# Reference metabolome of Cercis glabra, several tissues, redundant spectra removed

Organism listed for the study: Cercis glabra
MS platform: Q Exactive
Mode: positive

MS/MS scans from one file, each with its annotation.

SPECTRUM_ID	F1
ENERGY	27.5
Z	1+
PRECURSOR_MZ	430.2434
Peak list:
81.070 [25] "C6H9+";
85.029 [24] "C4H5O2+";
91.055 [22] "C7H7+";
93.070 [18] "C7H9+";
95.086 [44] "C7H11+";
105.070 [79] "C8H9+";
107.086 [21] "C8H11+";
119.086 [59] "C9H11+";
131.085 [77] "C10H11+";
133.101 [58] "C10H13+";
145.101 [69] "C11H13+";
147.117 [14] "C11H15+";
156.093 [20] "C12H12+•";
159.080 [19] "C11H11O+";
159.117 [22] "C12H15+";
171.117 [71] "C13H15+";
173.132 [47] "C13H17+";
177.091 [28] "C11H13O2+";
187.148 [52] "C14H19+";
197.132 [15] "C15H17+";
215.143 [48] "C15H19O+";
233.153 [100] "C15H21O2+"
Annotation: Likely formula C21H32O8 ([M+NH4]+, ion C21H36NO8+). Class: Prenol lipids. Estimated probability 0.99.

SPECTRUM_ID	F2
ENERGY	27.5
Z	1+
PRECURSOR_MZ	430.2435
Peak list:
69.071 [11] "C5H9+";
81.070 [17] "C6H9+";
85.029 [17] "C4H5O2+";
91.055 [30] "C7H7+";
93.070 [16] "C7H9+";
95.086 [17] "C7H11+";
105.070 [50] "C8H9+";
107.086 [27] "C8H11+";
117.070 [18] "C9H9+";
119.086 [18] "C9H11+";
131.085 [100] "C10H11+";
133.101 [26] "C10H13+";
145.101 [40] "C11H13+";
159.080 [21] "C11H11O+";
159.117 [12] "C12H15+";
163.076 [10] "C10H11O2+";
177.091 [80] "C11H13O2+";
187.148 [51] "C14H19+";
189.164 [11] "C14H21+";
205.159 [11] "C14H21O+";
215.143 [17] "C15H19O+";
233.153 [74] "C15H21O2+"
Annotation: Likely formula C21H32O8 ([M+NH4]+, ion C21H36NO8+). Class: Prenol lipids. Estimated probability 0.97.

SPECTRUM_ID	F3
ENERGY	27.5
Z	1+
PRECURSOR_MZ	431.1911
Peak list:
55.055 [4] "C4H7+";
57.034 [12] "C3H5O+";
61.029 [3];
69.034 [6] "C4H5O+";
71.050 [34] "C4H7O+";
73.029 [7] "C3H5O2+";
75.045 [9] "C3H7O2+";
81.034 [2];
83.050 [8] "C5H7O+";
85.029 [100] "C4H5O2+";
86.097 [4];
87.044 [2];
97.029 [8] "C5H5O2+";
99.044 [2];
105.070 [7] "C8H9+";
109.029 [3];
111.044 [3];
127.039 [6] "C6H7O3+";
129.055 [17] "C6H9O3+";
137.059 [3];
145.049 [4];
147.065 [12] "C6H11O4+"
Annotation: Likely formula C20H30O10 ([M+H]+, ion C20H31O10+). Class: Organooxygen compounds. Estimated probability 0.94.
Possible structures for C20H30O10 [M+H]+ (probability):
- CC1OC(OC2C(OCCc3ccccc3)OC(CO)C(O)C2O)C(O)C(O)C1O 0.06
- 2-Phenylethyl D-rutinoside, CC1OC(OCC2OC(OCCc3ccccc3)C(O)C(O)C2O)C(O)C(O)C1O 0.04
- not listed 0.90

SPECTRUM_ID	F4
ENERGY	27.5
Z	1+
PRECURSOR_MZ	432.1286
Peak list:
69.034 [2];
72.081 [2];
85.029 [3];
86.097 [2];
105.070 [2];
119.086 [2];
131.085 [2];
148.039 [6] "C8H6NO2+";
149.047 [1];
160.039 [2];
176.034 [7] "C9H6NO3+";
177.042 [26] "C9H7NO3+•";
178.049 [2];
252.066 [2];
270.075 [100] "C15H12NO4+"
Annotation: Composition C21H22NO9+; not identified further. Class: Organooxygen compounds. Estimated probability 0.93.

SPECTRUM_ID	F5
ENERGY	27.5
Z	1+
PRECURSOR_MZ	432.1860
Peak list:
68.998 [13] "C3HO2+";
69.034 [12] "C4H5O+";
85.029 [28] "C4H5O2+";
105.070 [18] "C8H9+";
119.086 [15] "C9H11+";
127.039 [10] "C6H7O3+";
129.070 [25] "C10H9+";
147.080 [15] "C10H11O+";
155.034 [10] "C7H7O4+";
157.065 [18] "C11H9O+";
168.005 [10] "C7H4O5+•";
169.049 [17] "C8H9O4+";
175.039 [13] "C10H7O3+";
175.075 [26] "C11H11O2+";
183.028 [80] "C8H7O5+";
186.015 [18] "C7H6O6+•";
199.148 [10] "C15H19+";
203.070 [100] "C12H11O3+";
217.158 [17] "C15H21O+";
220.073 [10];
235.096 [86] "C13H15O4+";
253.107 [28] "C13H17O5+"
Annotation: Ion formula probably C19H30NO10+. Estimated probability 0.83.
